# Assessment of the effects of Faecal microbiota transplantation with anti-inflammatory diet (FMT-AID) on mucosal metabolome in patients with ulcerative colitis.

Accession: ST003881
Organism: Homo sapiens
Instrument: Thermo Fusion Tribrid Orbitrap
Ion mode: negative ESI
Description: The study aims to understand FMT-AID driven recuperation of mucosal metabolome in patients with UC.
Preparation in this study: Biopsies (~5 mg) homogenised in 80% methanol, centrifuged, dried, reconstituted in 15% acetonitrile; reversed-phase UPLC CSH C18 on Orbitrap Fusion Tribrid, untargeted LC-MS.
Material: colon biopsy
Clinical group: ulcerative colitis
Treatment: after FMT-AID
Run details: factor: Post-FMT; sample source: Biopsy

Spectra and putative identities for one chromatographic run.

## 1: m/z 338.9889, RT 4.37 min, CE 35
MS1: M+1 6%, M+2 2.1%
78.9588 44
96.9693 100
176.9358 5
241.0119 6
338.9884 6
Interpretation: Ion C6H13O12P2-, likely [M-H]- of C6H14O12P2; structure open. Class: Organooxygen compounds. (p = 0.99).
Chance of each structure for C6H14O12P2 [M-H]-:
Fosfructose, O=P(O)(O)OCC1OC(O)(COP(=O)(O)O)C(O)C1O, p=0.30
1,6-di-O-phosphono-fructose, O=C(COP(=O)(O)O)C(O)C(O)C(O)COP(=O)(O)O, p=0.14
Fructose 2,6-bisphosphate, O=P(O)(O)OCC1OC(CO)(OP(=O)(O)O)C(O)C1O, p=0.13
not listed, p=0.43
Peak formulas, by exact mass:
338.9884 = C6H13O12P2- precursor
241.0119 = C6H10O8P- (loss of H3PO4)
96.9693 = H2O4P-
78.9588 = O3P-

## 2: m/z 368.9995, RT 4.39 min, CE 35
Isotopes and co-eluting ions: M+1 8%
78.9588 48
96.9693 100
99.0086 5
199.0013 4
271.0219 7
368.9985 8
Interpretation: Ion C7H15O13P2-, likely [M-H]- of C7H16O13P2; structure open. Class: Organooxygen compounds. (p = 0.98).
Chance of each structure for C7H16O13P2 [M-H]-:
sedoheptulose 1,7-bisphosphate, O=C(COP(=O)(O)O)C(O)C(O)C(O)C(O)COP(=O)(O)O, p=0.15
O=P(O)(O)OCC1OC(O)(COP(=O)(O)O)C(O)C(O)C1O (in silico), p=0.09
O=C(CO)C(O)C(O)C(O)C(O)COP(=O)(O)OP(=O)(O)O, p=0.06
glycero-manno-heptose 1,7-bisphosphate, O=P(O)(O)OCC(O)C1OC(OP(=O)(O)O)C(O)C(O)C1O, p=0.04
not listed, p=0.66
Peak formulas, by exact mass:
368.9985 = C7H15O13P2- precursor
271.0219 = C7H12O9P- (loss of H3PO4)
199.0013 = C4H8O7P-
99.0086 = C4H3O3-
96.9693 = H2O4P-
78.9588 = O3P-

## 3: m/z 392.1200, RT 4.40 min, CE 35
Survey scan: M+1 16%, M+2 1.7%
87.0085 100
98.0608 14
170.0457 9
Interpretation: Ion C15H22NO11-, likely [M-H]- of C15H23NO11; structure open. (p = 0.92).
Chance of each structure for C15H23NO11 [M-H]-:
CC(=O)NC1C(O)CC(O)(C(=O)O)OC1C(O)C(COC(C)=O)OC(C)=O, p=0.18
CC(=O)NC1C(O)CC(O)(C(=O)O)OC1C(OC(C)=O)C(O)COC(C)=O, p=0.12
CC(=O)NC(C(O)CC(=O)C(=O)O)C(O)C(OC(C)=O)C(O)COC(C)=O, p=0.03
not listed, p=0.67
Peak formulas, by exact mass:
170.0457 = C7H8NO4-
98.0608 = C5H8NO-
87.0085 = C3H3O3-

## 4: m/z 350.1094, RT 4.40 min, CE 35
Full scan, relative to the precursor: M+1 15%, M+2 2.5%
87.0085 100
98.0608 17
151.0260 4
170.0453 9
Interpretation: Ion C13H20NO10-, likely [M-H]- of C13H21NO10; structure open. (p = 0.95).
Chance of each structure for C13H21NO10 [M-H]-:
N-Acetyl-9-O-acetylneuraminic acid, CC(=O)NC1C(O)CC(O)(C(=O)O)OC1C(O)C(O)COC(C)=O, p=0.47
7-O-Acetyl-N-acetylneuraminic acid, CC(=O)NC1C(O)CC(O)(C(=O)O)OC1C(OC(C)=O)C(O)CO, p=0.10
CC(=O)NC(C(O)CC(=O)C(=O)O)C(O)C(O)C(O)COC(C)=O, p=0.05
CC(=O)NC1C(O)CC(O)(C(=O)O)OC1C(O)C(CO)OC(C)=O, p=0.04
CC(=O)NC1C(OC(C)=O)CC(O)(C(=O)O)OC1C(O)C(O)CO, p=0.03
not listed, p=0.31
Peak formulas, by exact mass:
170.0453 = C7H8NO4-
98.0608 = C5H8NO-
87.0085 = C3H3O3-

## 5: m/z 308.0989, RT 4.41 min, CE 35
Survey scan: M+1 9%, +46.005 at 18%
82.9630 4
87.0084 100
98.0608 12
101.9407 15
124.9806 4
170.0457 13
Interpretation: Ion C11H18NO9-, likely [M-H]- of C11H19NO9; structure open. Class: Organooxygen compounds. (p = 0.97).
Chance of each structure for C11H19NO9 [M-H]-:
N-acetylneuraminate, CC(=O)NC1C(O)CC(O)(C(=O)O)OC1C(O)C(O)CO, p=0.30
Aceneuramic acid, CC(=O)NC(C(O)CC(=O)C(=O)O)C(O)C(O)C(O)CO, p=0.10
not listed, p=0.60
Peak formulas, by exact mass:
170.0457 = C7H8NO4-
98.0608 = C5H8NO-
87.0084 = C3H3O3-

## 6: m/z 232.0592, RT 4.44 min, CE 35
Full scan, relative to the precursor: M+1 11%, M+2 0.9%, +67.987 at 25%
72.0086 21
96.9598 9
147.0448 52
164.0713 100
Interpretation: [M-H+HCOONa]- of C9H11NO2: Phenylalanine, NC(Cc1ccccc1)C(=O)O. This ion alone may not settle the call. (p = 0.92).
Peak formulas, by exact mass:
164.0713 = C9H10NO2- (loss of CHNaO2)
147.0448 = C9H7O2- (loss of CH4NNaO2)
72.0086 = C2H2NO2-

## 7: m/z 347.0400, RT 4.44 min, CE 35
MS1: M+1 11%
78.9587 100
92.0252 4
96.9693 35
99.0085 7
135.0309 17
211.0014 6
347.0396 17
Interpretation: Inosine-5'-monophosphate, C10H13N4O8P, [M-H]-, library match (level 2). SMILES O=c1[nH]cnc2c1ncn2C1OC(COP(=O)(O)O)C(O)C1O.
Peak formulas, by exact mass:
347.0396 = C10H12N4O8P- precursor
135.0309 = C5H3N4O-
96.9693 = H2O4P- dihydrogen phosphate
92.0252 = C4H2N3-
78.9587 = O3P- metaphosphate

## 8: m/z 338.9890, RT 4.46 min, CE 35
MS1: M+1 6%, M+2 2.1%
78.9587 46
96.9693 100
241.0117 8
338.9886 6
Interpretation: Ion C6H13O12P2-, likely [M-H]- of C6H14O12P2; structure open. (p = 0.99).
Chance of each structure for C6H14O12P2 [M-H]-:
Fosfructose, O=P(O)(O)OCC1OC(O)(COP(=O)(O)O)C(O)C1O, p=0.30
1,6-di-O-phosphono-fructose, O=C(COP(=O)(O)O)C(O)C(O)C(O)COP(=O)(O)O, p=0.14
Fructose 2,6-bisphosphate, O=P(O)(O)OCC1OC(CO)(OP(=O)(O)O)C(O)C1O, p=0.13
not listed, p=0.43
Peak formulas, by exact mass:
338.9886 = C6H13O12P2- precursor
241.0117 = C6H10O8P- (loss of H3PO4)
96.9693 = H2O4P-
78.9587 = O3P-

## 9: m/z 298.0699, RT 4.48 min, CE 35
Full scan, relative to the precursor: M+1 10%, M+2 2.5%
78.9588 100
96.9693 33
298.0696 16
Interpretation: Composition C9H17NO8P-; not identified further. (p = 1.00).
Peak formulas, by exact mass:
298.0696 = C9H17NO8P- precursor
96.9693 = H2O4P-
78.9588 = O3P-

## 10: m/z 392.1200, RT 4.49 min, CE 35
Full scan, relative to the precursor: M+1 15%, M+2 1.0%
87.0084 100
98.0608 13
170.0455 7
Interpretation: Ion C15H22NO11-, likely [M-H]- of C15H23NO11; structure open. Class: Organooxygen compounds. (p = 0.92).
Chance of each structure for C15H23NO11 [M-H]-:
CC(=O)NC1C(O)CC(O)(C(=O)O)OC1C(O)C(COC(C)=O)OC(C)=O, p=0.18
CC(=O)NC1C(O)CC(O)(C(=O)O)OC1C(OC(C)=O)C(O)COC(C)=O, p=0.12
CC(=O)NC(C(O)CC(=O)C(=O)O)C(O)C(OC(C)=O)C(O)COC(C)=O, p=0.03
not listed, p=0.67
Peak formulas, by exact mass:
170.0455 = C7H8NO4-
98.0608 = C5H8NO-
87.0084 = C3H3O3-

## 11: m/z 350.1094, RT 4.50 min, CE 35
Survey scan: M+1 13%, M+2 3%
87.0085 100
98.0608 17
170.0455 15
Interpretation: Ion C13H20NO10-, likely [M-H]- of C13H21NO10; structure open. (p = 0.96).
Chance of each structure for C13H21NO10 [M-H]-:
N-Acetyl-9-O-acetylneuraminic acid, CC(=O)NC1C(O)CC(O)(C(=O)O)OC1C(O)C(O)COC(C)=O, p=0.47
7-O-Acetyl-N-acetylneuraminic acid, CC(=O)NC1C(O)CC(O)(C(=O)O)OC1C(OC(C)=O)C(O)CO, p=0.10
CC(=O)NC(C(O)CC(=O)C(=O)O)C(O)C(O)C(O)COC(C)=O, p=0.05
CC(=O)NC1C(O)CC(O)(C(=O)O)OC1C(O)C(CO)OC(C)=O, p=0.04
CC(=O)NC1C(OC(C)=O)CC(O)(C(=O)O)OC1C(O)C(O)CO, p=0.03
not listed, p=0.31
Peak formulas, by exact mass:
170.0455 = C7H8NO4-
98.0608 = C5H8NO-
87.0085 = C3H3O3-

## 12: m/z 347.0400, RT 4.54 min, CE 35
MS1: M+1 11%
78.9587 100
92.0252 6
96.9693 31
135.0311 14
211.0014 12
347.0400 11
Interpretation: [M-H]- of Inosine-5'-monophosphate (C10H13N4O8P); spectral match. O=c1[nH]cnc2c1ncn2C1OC(COP(=O)(O)O)C(O)C1O.
Peak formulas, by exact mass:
347.0400 = C10H12N4O8P- precursor
135.0311 = C5H3N4O-
96.9693 = H2O4P- dihydrogen phosphate
92.0252 = C4H2N3-
78.9587 = O3P- metaphosphate

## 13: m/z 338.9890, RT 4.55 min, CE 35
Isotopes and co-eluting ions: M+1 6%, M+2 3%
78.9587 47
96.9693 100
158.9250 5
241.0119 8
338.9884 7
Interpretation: Ion C6H13O12P2-, likely [M-H]- of C6H14O12P2; structure open. (p = 0.99).
Chance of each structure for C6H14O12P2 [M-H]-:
Fosfructose, O=P(O)(O)OCC1OC(O)(COP(=O)(O)O)C(O)C1O, p=0.30
1,6-di-O-phosphono-fructose, O=C(COP(=O)(O)O)C(O)C(O)C(O)COP(=O)(O)O, p=0.14
Fructose 2,6-bisphosphate, O=P(O)(O)OCC1OC(CO)(OP(=O)(O)O)C(O)C1O, p=0.13
not listed, p=0.43
Peak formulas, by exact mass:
338.9884 = C6H13O12P2- precursor
241.0119 = C6H10O8P- (loss of H3PO4)
96.9693 = H2O4P-
78.9587 = O3P-

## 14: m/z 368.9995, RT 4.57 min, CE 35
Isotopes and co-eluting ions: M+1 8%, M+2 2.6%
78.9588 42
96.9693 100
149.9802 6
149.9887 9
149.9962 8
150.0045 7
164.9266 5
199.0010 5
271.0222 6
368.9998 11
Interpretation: Ion C7H15O13P2-, likely [M-H]- of C7H16O13P2; structure open. (p = 0.95).
Chance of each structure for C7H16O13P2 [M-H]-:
sedoheptulose 1,7-bisphosphate, O=C(COP(=O)(O)O)C(O)C(O)C(O)C(O)COP(=O)(O)O, p=0.15
O=P(O)(O)OCC1OC(O)(COP(=O)(O)O)C(O)C(O)C1O (in silico), p=0.09
O=C(CO)C(O)C(O)C(O)C(O)COP(=O)(O)OP(=O)(O)O, p=0.06
glycero-manno-heptose 1,7-bisphosphate, O=P(O)(O)OCC(O)C1OC(OP(=O)(O)O)C(O)C(O)C1O, p=0.04
not listed, p=0.66
Peak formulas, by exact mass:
368.9998 = C7H15O13P2- precursor
271.0222 = C7H12O9P- (loss of H3PO4)
199.0010 = C4H8O7P-
96.9693 = H2O4P-
78.9588 = O3P-

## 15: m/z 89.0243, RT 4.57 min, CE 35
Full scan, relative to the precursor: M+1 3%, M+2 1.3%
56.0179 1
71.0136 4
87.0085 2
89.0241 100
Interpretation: Composition C3H5O3-; not identified further. (p = 0.92).
Chance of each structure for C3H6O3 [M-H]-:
Dihydroxyacetone, O=C(CO)CO, p=0.34
Lactic acid, CC(O)C(=O)O, p=0.05
1,1-dihydroxypropan-2-one, CC(=O)C(O)O, p=0.04
not listed, p=0.57
Peak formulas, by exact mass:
89.0241 = C3H5O3- precursor
71.0136 = C3H3O2- (loss of H2O)

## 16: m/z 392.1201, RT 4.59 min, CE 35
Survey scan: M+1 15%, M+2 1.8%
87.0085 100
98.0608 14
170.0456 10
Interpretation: Ion C15H22NO11-, likely [M-H]- of C15H23NO11; structure open. (p = 0.92).
Chance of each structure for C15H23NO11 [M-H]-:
CC(=O)NC1C(O)CC(O)(C(=O)O)OC1C(O)C(COC(C)=O)OC(C)=O, p=0.18
CC(=O)NC1C(O)CC(O)(C(=O)O)OC1C(OC(C)=O)C(O)COC(C)=O, p=0.12
CC(=O)NC(C(O)CC(=O)C(=O)O)C(O)C(OC(C)=O)C(O)COC(C)=O, p=0.03
not listed, p=0.67
Peak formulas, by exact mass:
170.0456 = C7H8NO4-
98.0608 = C5H8NO-
87.0085 = C3H3O3-

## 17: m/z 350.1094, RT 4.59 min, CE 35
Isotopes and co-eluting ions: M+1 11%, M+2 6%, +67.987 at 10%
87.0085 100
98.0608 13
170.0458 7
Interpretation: Ion C13H20NO10-, likely [M-H]- of C13H21NO10; structure open. Class: Organooxygen compounds. (p = 0.95).
Chance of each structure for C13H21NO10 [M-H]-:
N-Acetyl-9-O-acetylneuraminic acid, CC(=O)NC1C(O)CC(O)(C(=O)O)OC1C(O)C(O)COC(C)=O, p=0.47
7-O-Acetyl-N-acetylneuraminic acid, CC(=O)NC1C(O)CC(O)(C(=O)O)OC1C(OC(C)=O)C(O)CO, p=0.10
CC(=O)NC(C(O)CC(=O)C(=O)O)C(O)C(O)C(O)COC(C)=O, p=0.05
CC(=O)NC1C(O)CC(O)(C(=O)O)OC1C(O)C(CO)OC(C)=O, p=0.04
CC(=O)NC1C(OC(C)=O)CC(O)(C(=O)O)OC1C(O)C(O)CO, p=0.03
not listed, p=0.31
Peak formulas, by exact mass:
170.0458 = C7H8NO4-
98.0608 = C5H8NO-
87.0085 = C3H3O3-

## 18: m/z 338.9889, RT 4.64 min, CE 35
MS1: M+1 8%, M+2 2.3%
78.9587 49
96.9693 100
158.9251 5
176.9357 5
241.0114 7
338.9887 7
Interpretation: Ion C6H13O12P2-, likely [M-H]- of C6H14O12P2; structure open. (p = 0.99).
Chance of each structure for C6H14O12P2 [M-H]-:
Fosfructose, O=P(O)(O)OCC1OC(O)(COP(=O)(O)O)C(O)C1O, p=0.30
1,6-di-O-phosphono-fructose, O=C(COP(=O)(O)O)C(O)C(O)C(O)COP(=O)(O)O, p=0.14
Fructose 2,6-bisphosphate, O=P(O)(O)OCC1OC(CO)(OP(=O)(O)O)C(O)C1O, p=0.13
not listed, p=0.43
Peak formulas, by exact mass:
338.9887 = C6H13O12P2- precursor
241.0114 = C6H10O8P- (loss of H3PO4)
96.9693 = H2O4P-
78.9587 = O3P-

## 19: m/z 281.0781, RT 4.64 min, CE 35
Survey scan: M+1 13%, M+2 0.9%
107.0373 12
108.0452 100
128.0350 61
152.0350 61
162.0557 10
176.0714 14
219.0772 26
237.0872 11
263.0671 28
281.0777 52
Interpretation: Composition C12H13N2O6-; not identified further. (p = 1.00).
Peak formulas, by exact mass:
281.0777 = C12H13N2O6- precursor
263.0671 = C12H11N2O5- (loss of H2O)
237.0872 = C11H13N2O4- (loss of CO2)
219.0772 = C11H11N2O3- (loss of CH2O3)
176.0714 = C10H10NO2-
162.0557 = C9H8NO2-
152.0350 = C7H6NO3-
128.0350 = C5H6NO3-
108.0452 = C6H6NO-
107.0373 = C6H5NO-•

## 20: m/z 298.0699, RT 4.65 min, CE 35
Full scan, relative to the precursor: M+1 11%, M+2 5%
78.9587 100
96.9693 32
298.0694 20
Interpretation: Composition C9H17NO8P-; not identified further. (p = 1.00).
Peak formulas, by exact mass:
298.0694 = C9H17NO8P- precursor
96.9693 = H2O4P-
78.9587 = O3P-

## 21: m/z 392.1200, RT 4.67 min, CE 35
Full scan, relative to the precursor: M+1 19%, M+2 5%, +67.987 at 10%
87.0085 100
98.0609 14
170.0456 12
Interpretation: Ion C15H22NO11-, likely [M-H]- of C15H23NO11; structure open. (p = 0.91).
Chance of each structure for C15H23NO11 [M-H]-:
CC(=O)NC1C(O)CC(O)(C(=O)O)OC1C(O)C(COC(C)=O)OC(C)=O, p=0.18
CC(=O)NC1C(O)CC(O)(C(=O)O)OC1C(OC(C)=O)C(O)COC(C)=O, p=0.12
CC(=O)NC(C(O)CC(=O)C(=O)O)C(O)C(OC(C)=O)C(O)COC(C)=O, p=0.03
not listed, p=0.67
Peak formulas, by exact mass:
170.0456 = C7H8NO4-
98.0609 = C5H8NO-
87.0085 = C3H3O3-

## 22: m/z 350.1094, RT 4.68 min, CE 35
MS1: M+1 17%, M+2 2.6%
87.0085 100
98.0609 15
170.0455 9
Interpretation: Ion C13H20NO10-, likely [M-H]- of C13H21NO10; structure open. (p = 0.95).
Chance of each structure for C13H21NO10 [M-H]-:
N-Acetyl-9-O-acetylneuraminic acid, CC(=O)NC1C(O)CC(O)(C(=O)O)OC1C(O)C(O)COC(C)=O, p=0.47
7-O-Acetyl-N-acetylneuraminic acid, CC(=O)NC1C(O)CC(O)(C(=O)O)OC1C(OC(C)=O)C(O)CO, p=0.10
CC(=O)NC(C(O)CC(=O)C(=O)O)C(O)C(O)C(O)COC(C)=O, p=0.05
CC(=O)NC1C(O)CC(O)(C(=O)O)OC1C(O)C(CO)OC(C)=O, p=0.04
CC(=O)NC1C(OC(C)=O)CC(O)(C(=O)O)OC1C(O)C(O)CO, p=0.03
not listed, p=0.31
Peak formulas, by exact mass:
170.0455 = C7H8NO4-
98.0609 = C5H8NO-
87.0085 = C3H3O3-

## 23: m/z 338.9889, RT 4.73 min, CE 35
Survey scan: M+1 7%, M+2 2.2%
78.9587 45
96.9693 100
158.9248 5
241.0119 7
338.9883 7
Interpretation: Ion C6H13O12P2-, likely [M-H]- of C6H14O12P2; structure open. Class: Organooxygen compounds. (p = 0.99).
Chance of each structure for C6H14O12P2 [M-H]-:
Fosfructose, O=P(O)(O)OCC1OC(O)(COP(=O)(O)O)C(O)C1O, p=0.30
1,6-di-O-phosphono-fructose, O=C(COP(=O)(O)O)C(O)C(O)C(O)COP(=O)(O)O, p=0.14
Fructose 2,6-bisphosphate, O=P(O)(O)OCC1OC(CO)(OP(=O)(O)O)C(O)C1O, p=0.13
not listed, p=0.43
Peak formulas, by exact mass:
338.9883 = C6H13O12P2- precursor
241.0119 = C6H10O8P- (loss of H3PO4)
96.9693 = H2O4P-
78.9587 = O3P-

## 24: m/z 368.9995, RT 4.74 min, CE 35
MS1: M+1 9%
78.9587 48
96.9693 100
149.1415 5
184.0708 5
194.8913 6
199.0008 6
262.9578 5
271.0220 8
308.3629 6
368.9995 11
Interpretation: Ion C7H15O13P2-, likely [M-H]- of C7H16O13P2; structure open. (p = 0.97).
Chance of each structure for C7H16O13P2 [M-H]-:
sedoheptulose 1,7-bisphosphate, O=C(COP(=O)(O)O)C(O)C(O)C(O)C(O)COP(=O)(O)O, p=0.15
O=P(O)(O)OCC1OC(O)(COP(=O)(O)O)C(O)C(O)C1O (in silico), p=0.09
O=C(CO)C(O)C(O)C(O)C(O)COP(=O)(O)OP(=O)(O)O, p=0.06
glycero-manno-heptose 1,7-bisphosphate, O=P(O)(O)OCC(O)C1OC(OP(=O)(O)O)C(O)C(O)C1O, p=0.04
not listed, p=0.66
Peak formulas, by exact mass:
368.9995 = C7H15O13P2- precursor
271.0220 = C7H12O9P- (loss of H3PO4)
262.9578 = H9O12P2-
199.0008 = C4H8O7P-
96.9693 = H2O4P-
78.9587 = O3P-

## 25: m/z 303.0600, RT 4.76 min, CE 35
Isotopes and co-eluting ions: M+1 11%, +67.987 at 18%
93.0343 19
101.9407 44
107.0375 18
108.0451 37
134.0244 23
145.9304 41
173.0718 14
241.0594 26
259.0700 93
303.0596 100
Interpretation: Ion C12H12N2NaO6-, likely [M+Na-2H]- of C12H14N2O6; structure open. This ion alone may not settle the call. (p = 0.93).
Peak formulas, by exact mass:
303.0596 = C12H12N2NaO6- precursor
259.0700 = C11H12N2NaO4- (loss of CO2)
241.0594 = C11H10N2NaO3- (loss of CH2O3)
173.0718 = C10H9N2O-
134.0244 = C7H4NO2-
108.0451 = C6H6NO-
107.0375 = C6H5NO-•
93.0343 = C6H5O-

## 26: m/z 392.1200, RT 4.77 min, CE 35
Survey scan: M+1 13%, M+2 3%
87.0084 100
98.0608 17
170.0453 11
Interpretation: Ion C15H22NO11-, likely [M-H]- of C15H23NO11; structure open. (p = 0.92).
Chance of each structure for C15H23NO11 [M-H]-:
CC(=O)NC1C(O)CC(O)(C(=O)O)OC1C(O)C(COC(C)=O)OC(C)=O, p=0.18
CC(=O)NC1C(O)CC(O)(C(=O)O)OC1C(OC(C)=O)C(O)COC(C)=O, p=0.12
CC(=O)NC(C(O)CC(=O)C(=O)O)C(O)C(OC(C)=O)C(O)COC(C)=O, p=0.03
not listed, p=0.67
Peak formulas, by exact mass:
170.0453 = C7H8NO4-
98.0608 = C5H8NO-
87.0084 = C3H3O3-

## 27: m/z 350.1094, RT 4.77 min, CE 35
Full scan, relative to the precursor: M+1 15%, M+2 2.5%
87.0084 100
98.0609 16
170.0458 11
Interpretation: Ion C13H20NO10-, likely [M-H]- of C13H21NO10; structure open. (p = 0.95).
Chance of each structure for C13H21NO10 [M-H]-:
N-Acetyl-9-O-acetylneuraminic acid, CC(=O)NC1C(O)CC(O)(C(=O)O)OC1C(O)C(O)COC(C)=O, p=0.47
7-O-Acetyl-N-acetylneuraminic acid, CC(=O)NC1C(O)CC(O)(C(=O)O)OC1C(OC(C)=O)C(O)CO, p=0.10
CC(=O)NC(C(O)CC(=O)C(=O)O)C(O)C(O)C(O)COC(C)=O, p=0.05
CC(=O)NC1C(O)CC(O)(C(=O)O)OC1C(O)C(CO)OC(C)=O, p=0.04
CC(=O)NC1C(OC(C)=O)CC(O)(C(=O)O)OC1C(O)C(O)CO, p=0.03
not listed, p=0.31
Peak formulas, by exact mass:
170.0458 = C7H8NO4-
98.0609 = C5H8NO-
87.0084 = C3H3O3-

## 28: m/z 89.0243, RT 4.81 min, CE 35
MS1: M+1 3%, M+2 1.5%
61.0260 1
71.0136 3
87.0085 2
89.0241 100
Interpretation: Ion C3H5O3-, likely [M-H]- of C3H6O3; structure open. (p = 0.96).
Chance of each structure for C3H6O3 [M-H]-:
Lactic acid, CC(O)C(=O)O, p=0.30
Dihydroxyacetone, O=C(CO)CO, p=0.13
not listed, p=0.57
Peak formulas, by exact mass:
89.0241 = C3H5O3- precursor
71.0136 = C3H3O2- (loss of H2O)

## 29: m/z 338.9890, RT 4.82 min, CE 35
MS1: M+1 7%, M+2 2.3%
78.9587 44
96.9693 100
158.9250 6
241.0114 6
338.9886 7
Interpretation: Ion C6H13O12P2-, likely [M-H]- of C6H14O12P2; structure open. (p = 0.99).
Chance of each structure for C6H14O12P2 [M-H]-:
Fosfructose, O=P(O)(O)OCC1OC(O)(COP(=O)(O)O)C(O)C1O, p=0.30
1,6-di-O-phosphono-fructose, O=C(COP(=O)(O)O)C(O)C(O)C(O)COP(=O)(O)O, p=0.14
Fructose 2,6-bisphosphate, O=P(O)(O)OCC1OC(CO)(OP(=O)(O)O)C(O)C1O, p=0.13
not listed, p=0.43
Peak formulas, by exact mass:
338.9886 = C6H13O12P2- precursor
241.0114 = C6H10O8P- (loss of H3PO4)
96.9693 = H2O4P-
78.9587 = O3P-

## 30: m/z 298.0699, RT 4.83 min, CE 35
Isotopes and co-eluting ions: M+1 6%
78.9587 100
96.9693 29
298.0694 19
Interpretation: Ion C9H17NO8P-, likely [M-H]- of C9H18NO8P; structure open. (p = 0.98).
Chance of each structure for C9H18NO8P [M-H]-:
Phosphopantothenic acid, CC(C)(COP(=O)(O)O)C(O)C(=O)NCCC(=O)O, p=0.42
CC(C)(CO)C(O)C(=O)NCCC(=O)OP(=O)(O)O, p=0.04
not listed, p=0.54
Peak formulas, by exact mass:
298.0694 = C9H17NO8P- precursor
96.9693 = H2O4P-
78.9587 = O3P-
